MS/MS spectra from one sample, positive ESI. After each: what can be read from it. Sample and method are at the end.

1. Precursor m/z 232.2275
58.0669 2, 88.0765 2 (C4H10NO+), 102.0907 27 (C5H12NO+), 105.0704 2, 118.0865 3 (C5H12NO2+), 120.1014 32 (C5H14NO2+), 137.0597 3, 156.1768 6, 170.1892 2, 184.0592 2, 188.2002 15 (C11H26NO+ loss of C2H4O), 206.0834 4, 207.0924 2, 232.2271 100 (precursor)
Call: Likely formula C13H30NO2 ([M]+, ion C13H30NO2+). Class: Organonitrogen compounds. (p = 0.96). Elutes at 4.2 min.
Structure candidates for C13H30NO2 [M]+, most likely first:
  bis(2-hydroxyethyl)-methyl-octylazanium, CCCCCCCC[N+](C)(CCO)CCO, p=0.42
  not listed, p=0.58

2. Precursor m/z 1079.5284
127.0391 9 (C6H7O3+), 145.0494 35 (C6H9O4+), 163.0599 38 (C6H11O5+), 271.2060 17 (C19H27O+), 289.2164 100 (C19H29O2+), 290.2206 19, 325.1128 16 (C12H21O10+), 413.3043 12 (C27H41O3+), 431.3161 32 (C27H43O4+), 432.3204 10, 451.2702 14 (C25H39O7+), 593.3687 14, 917.4729 10 (C45H73O19+), 1079.5281 33 (precursor)
Call: Composition C51H83O24+; not identified further. Class: Steroids and steroid derivatives. (p = 1.00). Elutes at 4.2 min.
Structure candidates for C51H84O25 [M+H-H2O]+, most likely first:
  C=C(CCC1(O)OC2CC3C4CCC5CC(OC6OC(CO)C(OC7OC(CO)C(O)C(O)C7OC7OC(CO)C(O)C(O)C7O)C(O)C6O)C(O)CC5(C)C4CCC3(C)C2C1C)COC1OC(CO)C(O)C(O)C1O, p=0.08
  C=C(CCC1(O)OC2CC3C4CCC5CC(OC6OC(CO)C(OC7OC(CO)C(O)C(O)C7OC7OC(CO)C(O)C(O)C7O)C(O)C6O)CCC5(C)C4CC(O)C3(C)C2C1C)COC1OC(CO)C(O)C(O)C1O, p=0.06
  not listed, p=0.86

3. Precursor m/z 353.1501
137.0597 100, 138.0626 6, 144.0814 42 (C10H10N+), 175.1234 9 (C11H15N2+), 221.1293 18 (C12H17N2O2+), 262.0866 7 (C17H12NO2+ loss of C3H9NO2), 264.1035 9, 276.1028 11 (C18H14NO2+ loss of C2H7NO2), 277.1102 8, 278.1133 6, 290.1169 6 (C19H16NO2+ loss of CH5NO2), 321.1001 5, 336.1240 29 (C20H18NO4+ loss of NH3), 337.1298 6
Call: Tentative composition C20H21N2O4+. (p = 0.73). Elutes at 4.2 min.

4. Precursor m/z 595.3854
115.0753 8 (C6H11O2+), 127.0404 3, 161.1322 20 (C12H17+), 162.1358 4, 167.1056 3, 253.1939 7, 271.2075 12, 289.2164 100 (C19H29O2+), 290.2204 23, 433.3333 25, 434.3364 7, 595.3840 9 (precursor)
Call: Likely formula C33H54O9 ([M+H]+, ion C33H55O9+). Class: Steroids and steroid derivatives. (p = 0.94). Elutes at 4.2 min.

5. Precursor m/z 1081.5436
127.0387 7, 145.0495 31 (C6H9O4+), 163.0602 34 (C6H11O5+), 271.2056 18, 289.2165 100 (C19H29O2+), 290.2198 21, 325.1137 14 (C12H21O10+), 415.3209 14, 433.3321 43 (C27H45O4+), 434.3354 13, 451.2700 15 (C25H39O7+), 595.3843 15 (C33H55O9+), 919.4907 13, 1081.5436 44 (precursor)
Call: Level 3: related to the [M+H-H2O]+ ion of Tomatoside A, CC(CCC1(O)OC2CC3C4CCC5CC(OC6OC(CO)C(OC7OC(CO)C(O)C(O)C7OC7OC(CO)C(O)C(O)C7O)C(O)C6O)CCC5(C)C4CCC3(C)C2C1C)COC1OC(CO)C(O)C(O)C1O, with +O (+15.9949 Da). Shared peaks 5, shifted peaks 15. That gives C51H85O24+. The link is tentative. Elutes at 4.2 min.

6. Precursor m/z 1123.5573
127.0386 16 (C6H7O3+), 145.0506 12 (C6H9O4+), 187.0604 33 (C8H11O5+), 205.0706 95 (C8H13O6+), 271.2066 14 (C19H27O+), 289.2157 100 (C19H29O2+), 290.2199 20, 367.1243 12 (C14H23O11+), 433.3326 39 (C27H45O4+), 434.3358 12, 451.2674 12, 595.3865 11, 961.5070 13, 1123.5541 42 (precursor)
Call: Likely formula C53H86O25 ([M+H]+, ion C53H87O25+). Class: Steroids and steroid derivatives. (p = 0.80). Elutes at 4.4 min.

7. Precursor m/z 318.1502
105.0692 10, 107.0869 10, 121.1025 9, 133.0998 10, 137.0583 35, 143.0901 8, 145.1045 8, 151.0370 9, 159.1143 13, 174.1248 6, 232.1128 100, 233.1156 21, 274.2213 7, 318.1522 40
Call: No annotation. Elutes at 4.5 min.

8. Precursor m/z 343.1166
137.0603 58, 201.0565 29, 205.0654 34 (C15H9O+), 222.0672 24 (C15H10O2+•), 233.0607 51 (C16H9O2+), 237.0912 54 (C16H13O2+), 250.0614 45, 265.0861 100 (C17H13O3+ loss of C2H6O3), 266.0939 23 (C17H14O3+•), 278.0562 28, 292.0745 36, 293.0821 53 (C18H13O4+ loss of CH6O2), 307.0973 32 (C19H15O4+ loss of 2 H2O), 310.0854 32
Call: Likely formula C19H18O6 ([M+H]+, ion C19H19O6+). (p = 0.97). Elutes at 4.5 min.
Structure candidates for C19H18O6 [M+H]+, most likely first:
  Decarboxylated 8,5'-diferulic acid, COc1cc(C=Cc2cc(C=CC(=O)O)cc(OC)c2O)ccc1O, p=0.14
  COc1cc(C=Cc2cc(O)c(OC)cc2C=CC(=O)O)ccc1O, p=0.08
  not listed, p=0.78

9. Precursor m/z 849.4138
85.0293 11 (C4H5O2+), 91.0392 11 (C3H7O3+), 127.0390 18 (C6H7O3+), 145.0495 74 (C6H9O4+), 163.0601 100 (C6H11O5+), 229.1532 6, 271.2052 7, 289.2159 30, 325.1124 15 (C12H21O10+), 327.2314 12, 345.2436 15 (C22H33O3+), 346.2462 7, 363.2524 32 (C22H35O4+), 364.2545 7
Call: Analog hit: Rebaudioside g | C=C1CC23CCC4C(C)(C(=O)OC5OC(CO)C(O)C(O)C5O)CCCC4(C)C2CCC1(OC1OC(CO)C(O)C(OC2OC(CO)C(O)C(O)C2O)C1O)C3 | [M+H]+ | delta +44.0262 | +C2H4O. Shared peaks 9, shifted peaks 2. Formula C40H64O19, [M+H]+. The link is tentative. Elutes at 4.5 min.

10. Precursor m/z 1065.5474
127.0390 17 (C6H7O3+), 145.0496 64 (C6H9O4+), 163.0603 68 (C6H11O5+), 255.2109 64 (C19H27+), 273.2219 100 (C19H29O+), 274.2257 17, 325.1136 30 (C12H21O10+), 399.3260 16 (C27H43O2+), 417.3366 66 (C27H45O3+), 418.3399 20, 435.2748 24 (C25H39O6+), 579.3897 24, 903.4957 22 (C45H75O18+), 1065.5488 75 (precursor)
Call: Composition C51H85O23+; not identified further. Class: Steroids and steroid derivatives. (p = 1.00). Elutes at 4.5 min.

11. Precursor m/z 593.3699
127.0388 6 (C6H7O3+), 137.0604 5, 145.0493 5 (C6H9O4+), 161.1339 26, 165.0928 7, 253.1932 12, 271.2079 12, 289.2170 100 (C19H29O2+), 290.2193 23, 413.3035 11, 414.3089 5, 431.3168 23 (C27H43O4+), 432.3210 6, 433.3330 6 (C27H45O4+)
Call: Composition C33H53O9+; not identified further. Class: Steroids and steroid derivatives. (p = 0.98). Elutes at 4.7 min.

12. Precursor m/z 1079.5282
145.0496 30 (C6H9O4+), 163.0598 51 (C6H11O5+), 271.2060 16 (C19H27O+), 289.2165 80 (C19H29O2+), 290.2230 15, 325.1134 20 (C12H21O10+), 413.3070 16, 431.3170 100 (C27H43O4+), 432.3188 25, 433.3275 15, 593.3707 42, 594.3715 15, 595.3894 12, 917.4765 10 (C45H73O19+)
Call: Composition C51H83O24+; not identified further. Class: Steroids and steroid derivatives. (p = 1.00). Elutes at 4.7 min.
Structure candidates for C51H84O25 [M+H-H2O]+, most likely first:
  C=C(CCC1(O)OC2CC3C4CCC5CC(OC6OC(CO)C(OC7OC(CO)C(O)C(O)C7OC7OC(CO)C(O)C(O)C7O)C(O)C6O)C(O)CC5(C)C4CCC3(C)C2C1C)COC1OC(CO)C(O)C(O)C1O, p=0.07
  C=C(CCC1(O)OC2CC3C4CCC5CC(OC6OC(CO)C(OC7OC(CO)C(O)C(O)C7OC7OC(CO)C(O)C(O)C7O)C(O)C6O)CCC5(C)C4CC(O)C3(C)C2C1C)COC1OC(CO)C(O)C(O)C1O, p=0.06
  not listed, p=0.87

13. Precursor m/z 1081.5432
127.0387 7, 145.0501 30 (C6H9O4+), 163.0603 39 (C6H11O5+), 271.2049 10, 289.2165 54 (C19H29O2+), 290.2195 10, 325.1123 14 (C12H21O10+), 415.3209 18, 433.3316 100 (C27H45O4+), 434.3352 22, 595.3856 52 (C33H55O9+), 596.3875 18, 919.4883 14, 920.4937 7
Call: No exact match. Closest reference: Tomatoside A, CC(CCC1(O)OC2CC3C4CCC5CC(OC6OC(CO)C(OC7OC(CO)C(O)C(O)C7OC7OC(CO)C(O)C(O)C7O)C(O)C6O)CCC5(C)C4CCC3(C)C2C1C)COC1OC(CO)C(O)C(O)C1O ([M+H-H2O]+ 1065.5476), shifted by +15.9949 (+O). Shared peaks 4, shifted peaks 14. That gives C51H85O24+. Suggests an extra oxygen (hydroxylated or oxidized form). The link is tentative. Elutes at 4.8 min.

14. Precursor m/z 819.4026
85.0286 5 (C4H5O2+), 91.0389 5 (C3H7O3+), 127.0397 10 (C6H7O3+), 145.0495 37 (C6H9O4+), 163.0603 52 (C6H11O5+), 164.0637 3, 297.2224 5, 315.2313 8 (C21H31O2+), 325.1134 9 (C12H21O10+), 333.2430 100 (C21H33O3+), 334.2459 23
Call: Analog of Rebaudioside g (C=C1CC23CCC4C(C)(C(=O)OC5OC(CO)C(O)C(O)C5O)CCCC4(C)C2CCC1(OC1OC(CO)C(O)C(OC2OC(CO)C(O)C(O)C2O)C1O)C3); mass difference +14.0157, +CH2. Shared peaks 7, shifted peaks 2. Likely C39H62O18, observed as [M+H]+. Likely change: one more CH2 (methylated form or homolog). Treat the relationship as a lead only. Elutes at 4.9 min.

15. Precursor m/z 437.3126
88.0761 50 (C4H10NO+), 89.0788 3, 114.0539 5, 131.0817 10 (C5H11N2O2+), 307.2406 7, 350.2442 100 (C19H32N3O3+ loss of C4H9NO), 351.2484 24, 352.2510 4, 437.3114 6 (precursor)
Call: Likely formula C23H40N4O4 ([M+H]+, ion C23H41N4O4+). Class: Oxazinanes. (p = 0.97). Elutes at 5.0 min.
Structure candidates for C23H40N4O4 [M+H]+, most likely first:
  O=C(NC1CCC(CC2CCC(NC(=O)N3CCOCC3)CC2)CC1)N1CCOCC1 (in silico), p=0.22
  not listed, p=0.78

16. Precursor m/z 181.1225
79.0537 19 (C6H7+), 91.0549 52 (C7H7+ loss of C4H10O2), 93.0705 48 (C7H9+ loss of C4H8O2), 95.0853 19 (C7H11+ loss of C4H6O2), 105.0455 21, 105.0705 36 (C8H9+ loss of C3H8O2), 107.0859 100 (C8H11+ loss of C3H6O2), 119.0855 21 (C9H11+ loss of C2H6O2), 121.0649 23 (C8H9O+ loss of C3H8O), 121.1007 53 (C9H13+ loss of C2H4O2), 135.1169 84 (C10H15+ loss of CH2O2), 145.0997 31, 163.1120 60 (C11H15O+ loss of H2O), 181.1229 38 (precursor)
Call: Formula C11H16O2, ion [M+H]+. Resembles Dihydroactinidiolide (C12=CC(=O)OC1(C)CCCC2(C)C) but not peak for peak; possibly an isomer. (Benzofurans). Elutes at 5.1 min.

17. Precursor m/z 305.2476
81.0702 13 (C6H9+), 93.0700 16 (C7H9+), 105.0705 21 (C8H9+), 107.0859 23 (C8H11+), 109.1001 14, 119.0838 17, 121.1004 14 (C9H13+), 131.0838 14, 133.1000 18, 137.0596 100, 145.1020 22 (C11H13+), 147.1172 17 (C11H15+), 149.1322 30 (C11H17+), 151.1127 12 (C10H15O+)
Call: Composition C20H33O2+; not identified further. (p = 1.00). Elutes at 5.2 min.

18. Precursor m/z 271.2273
81.0698 54 (C6H9+), 91.0542 28 (C7H7+), 93.0700 43 (C7H9+), 95.0860 100 (C7H11+), 105.0708 44 (C8H9+), 107.0862 39 (C8H11+), 109.1014 57 (C8H13+), 119.0854 69 (C9H11+), 121.1009 46 (C9H13+), 123.1163 27 (C9H15+), 133.1010 53 (C10H13+), 135.1166 53 (C10H15+), 147.1168 49 (C11H15+), 161.1316 40
Call: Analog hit: 11-deoxy Prostaglandin F1-beta | CCCCCC(O)C=CC1CCC(O)C1CCCCCCC(=O)O | [M+H]+ | delta -70.0419 | -C4H6O. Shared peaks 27, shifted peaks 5. Likely C16H30O3, observed as [M+H]+. Treat the relationship as a lead only. Elutes at 5.3 min.

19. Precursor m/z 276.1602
117.0330 6 (C8H5O+), 122.0352 8, 137.0596 100, 138.0629 6, 145.0285 22 (C9H5O2+), 149.0595 7 (C9H9O2+), 177.0549 29 (C10H9O3+ loss of C6H13N)
Call: Composition C16H22NO3+; not identified further. Class: Phenols. (p = 0.97). Elutes at 5.4 min.

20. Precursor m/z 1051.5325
111.0443 29 (C6H7O2+), 129.0541 55 (C6H9O3+), 147.0653 77 (C6H11O4+), 153.0555 15 (C8H9O3+), 239.0921 67 (C12H15O5+), 257.1024 44 (C12H17O6+), 271.2428 41 (C20H31+), 273.0969 21 (C12H17O7+), 275.1126 40 (C12H19O7+), 293.1233 100 (C12H21O8+), 294.1266 14, 309.1193 23 (C12H21O9+), 399.2899 25 (C26H39O3+), 417.3003 41 (C26H41O4+)
Call: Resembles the [M+H]+ spectrum of Capsianoside ii (C=CC(C)(CCC=C(C)CCC=C(C)CCC=C(C)COC1OC(C)C(O)C(OC2OC(COC3OC(C)C(O)C(O)C3O)C(O)C(O)C2O)C1O)OC1OC(CO)C(O)C(O)C1OC1OC(CO)C(O)C(O)C1O, m/z 1085.5374); the precursor differs by -H2O2. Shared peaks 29, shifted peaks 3. Likely C50H82O23, observed as [M+H]+. The formula is firmer than the structure. Elutes at 5.5 min.

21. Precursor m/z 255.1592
95.0853 28 (C7H11+), 107.0857 34 (C8H11+), 109.1015 82 (C8H13+), 111.0803 32 (C7H11O+), 123.1154 19, 125.0971 33 (C8H13O+), 135.0795 46 (C9H11O+), 137.0959 47 (C9H13O+), 139.0747 76 (C8H11O2+), 149.1328 100 (C11H17+), 151.1481 71 (C11H19+), 167.1433 76 (C11H19O+ loss of C3H4O3), 191.1425 17 (C13H19O+ loss of CH2O2 + H2O), 195.1385 88 (C12H19O2+ loss of C2H4O2)
Call: Composition C14H23O4+; not identified further. (p = 1.00). Elutes at 5.5 min.

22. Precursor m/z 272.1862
107.0852 7 (C8H11+), 109.1007 22 (C8H13+), 111.0811 6 (C7H11O+), 125.0969 7 (C8H13O+), 135.0802 12 (C9H11O+), 137.0960 13 (C9H13O+), 139.0757 23 (C8H11O2+), 149.1322 24 (C11H17+), 151.1482 29 (C11H19+), 167.1416 18, 191.1428 10 (C13H19O+ loss of CH7NO3), 193.1587 9 (C13H21O+ loss of CH5NO3), 195.1384 100 (C12H19O2+ loss of C2H7NO2), 196.1412 9
Call: Likely formula C14H22O4 ([M+NH4]+, ion C14H26NO4+). (p = 0.97). Elutes at 5.5 min.

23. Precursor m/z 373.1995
81.0699 6 (C6H9+), 133.1040 5, 135.1168 7 (C10H15+), 195.1390 8 (C12H19O2+), 308.2171 7, 373.1988 100 (precursor)
Call: Composition C20H30NaO5+; not identified further. (p = 0.93). Elutes at 5.6 min.

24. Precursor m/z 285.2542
72.0815 10 (C4H10N+), 81.0712 11, 95.0860 7 (C7H11+), 107.0855 4 (C8H11+), 109.1011 5 (C8H13+), 114.0913 100 (C6H12NO+), 131.1178 40 (C6H15N2O+), 133.0986 4, 135.0446 7, 137.1342 6, 140.0689 4, 201.0541 11, 226.2170 20 (C14H28NO+ loss of C2H5NO), 243.2450 6
Call: Likely formula C16H32N2O2 ([M+H]+, ion C16H33N2O2+). (p = 0.95). Elutes at 5.7 min.
Structure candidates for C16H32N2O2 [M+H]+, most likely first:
  CCCCCCCCCC(=O)NCCCCNC(C)=O (in silico), p=0.21
  not listed, p=0.79

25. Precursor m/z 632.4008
85.0289 26 (C4H5O2+), 109.1013 30 (C8H13+), 121.1010 25 (C9H13+), 129.0543 37 (C6H9O3+), 147.0650 31 (C6H11O4+), 147.1175 24 (C11H15+), 149.1315 33, 161.1321 20 (C12H17+), 163.1490 27 (C12H19+), 175.1477 20 (C13H19+), 177.1639 19 (C13H21+), 215.1801 32 (C16H23+), 271.2420 100 (C20H31+), 272.2444 22
Call: Likely formula C32H54O11 ([M+NH4]+, ion C32H58NO11+). Class: Prenol lipids. (p = 0.99). Elutes at 5.7 min.
Structure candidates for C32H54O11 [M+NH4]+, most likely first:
  C=CC(C)(CCC=C(C)CCC=C(C)CCC=C(C)COC1OC(C)C(O)C(O)C1O)OC1OC(CO)C(O)C(O)C1O (in silico), p=0.09
  C=CC(C)(CCC=C(C)CCC=C(C)CCC=C(C)COC1OC(CO)C(O)C(O)C1O)OC1OC(C)C(O)C(O)C1O (in silico), p=0.04
  C=CC(C)(CCC=C(C)CCC=C(C)CCC=C(C)CO)OC1OC(CO)C(OC2OC(C)C(O)C(O)C2O)C(O)C1O, p=0.04
  not listed, p=0.83

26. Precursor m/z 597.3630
85.0284 23 (C4H5O2+), 109.1014 16 (C8H13+), 121.1022 17 (C9H13+), 129.0545 39 (C6H9O3+), 137.0592 32, 147.0664 17, 149.1332 16 (C11H17+), 161.1323 17 (C12H17+), 163.1476 26 (C12H19+), 175.1492 18 (C13H19+), 215.1800 27 (C16H23+), 269.2244 17, 271.2429 100 (C20H31+), 272.2448 20
Call: Composition C32H53O10+; not identified further. Class: Prenol lipids. (p = 1.00). Elutes at 5.8 min.

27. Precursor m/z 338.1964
93.0709 4, 95.0852 3, 97.0653 5 (C6H9O+), 107.0851 6 (C8H11+), 108.0441 24 (C6H6NO+), 129.0575 6, 135.1167 19 (C10H15+), 137.0597 100, 138.0630 5, 153.1291 3, 154.0514 6, 168.0658 10 (C8H10NO3+), 186.0765 16 (C8H12NO4+)
Call: Likely formula C18H27NO5 ([M+H]+, ion C18H28NO5+). (p = 0.81). Elutes at 6.0 min.

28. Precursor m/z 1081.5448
127.0387 10 (C6H7O3+), 145.0494 53 (C6H9O4+), 163.0602 76 (C6H11O5+), 271.2054 7 (C19H27O+), 289.2167 21 (C19H29O2+), 325.1136 40 (C12H21O10+), 326.1159 6, 397.3111 6 (C27H41O2+), 415.3211 78 (C27H43O3+), 416.3246 21, 433.3315 100 (C27H45O4+), 434.3350 29, 595.3838 18 (C33H55O9+), 596.3870 6
Call: Composition C51H85O24+; not identified further. Class: Steroids and steroid derivatives. (p = 0.99). Elutes at 6.0 min.

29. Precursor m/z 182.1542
79.0547 11 (C6H7+), 81.0699 18 (C6H9+), 93.0696 11 (C7H9+ loss of C4H11NO), 105.0706 12 (C8H9+ loss of C3H11NO), 107.0864 24 (C8H11+ loss of C3H9NO), 109.1017 43 (C8H13+ loss of C3H7NO), 126.1304 8, 133.1019 10 (C10H13+ loss of CH7NO), 135.1172 39 (C10H15+ loss of CH5NO), 137.0591 20, 138.1279 100 (C9H16N+ loss of C2H4O), 153.1272 14 (C10H17O+ loss of CH3N), 154.1616 10, 182.1544 64 (precursor)
Call: Composition C11H20NO+; not identified further. (p = 0.99). Elutes at 6.1 min.

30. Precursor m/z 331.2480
81.0708 36 (C6H9+), 95.0862 80 (C7H11+), 107.0858 38 (C8H11+), 109.1016 88 (C8H13+), 121.1010 54 (C9H13+), 123.1155 36, 133.1010 57 (C10H13+), 135.1166 92 (C10H15+), 147.1180 51, 149.1323 30 (C11H17+), 161.1337 43, 217.1972 72, 235.2058 100 (C16H27O+ loss of C2H8O4), 253.2173 41 (C16H29O2+ loss of C2H6O3)
Call: Likely formula C18H34O5 ([M+H]+, ion C18H35O5+). (p = 0.97). Elutes at 6.2 min.

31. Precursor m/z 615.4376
137.0596 100, 138.0632 10, 184.1700 6 (C11H22NO+), 308.2225 15 (C18H30NO3+)
Call: Composition C36H59N2O6+; not identified further. Class: Phenols. (p = 1.00). Elutes at 6.4 min.
Structure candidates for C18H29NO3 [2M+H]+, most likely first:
  Dihydrocapsaicin, COc1cc(CNC(=O)CCCCCCC(C)C)ccc1O, p=0.30
  n-vanillyldecanamide, CCCCCCCCCC(=O)NCc1ccc(O)c(OC)c1, p=0.21
  N-[(4-hydroxy-3-methoxyphenyl)methyl]-7-methylnonanamide, CCC(C)CCCCCC(=O)NCc1ccc(O)c(OC)c1, p=0.06
  not listed, p=0.43

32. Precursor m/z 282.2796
60.0456 4, 69.0699 6 (C5H9+), 83.0851 13 (C6H11+), 97.1022 6 (C7H13+), 111.1166 4 (C8H15+), 142.1590 8 (C9H20N+), 156.1772 6, 170.1904 6 (C11H24N+), 184.2080 10, 198.2215 5 (C13H28N+ loss of C5H8O), 226.2176 8 (C14H28NO+ loss of C4H8), 240.2695 100 (C16H34N+ loss of C2H2O), 241.2726 19, 282.2800 21 (precursor)
Call: Composition C18H36NO+; not identified further. (p = 1.00). Elutes at 8.4 min.
Structure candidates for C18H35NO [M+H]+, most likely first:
  CCCCCCC=CCCCCCCCCNC(C)=O (in silico), p=0.16
  not listed, p=0.84

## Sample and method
Source given for the study: food metagenome
Acquired on: maXis
Method: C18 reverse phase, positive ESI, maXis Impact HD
Material: food
Extract: ethanol-water
Study: GFOP - Food - Plate1-26;28
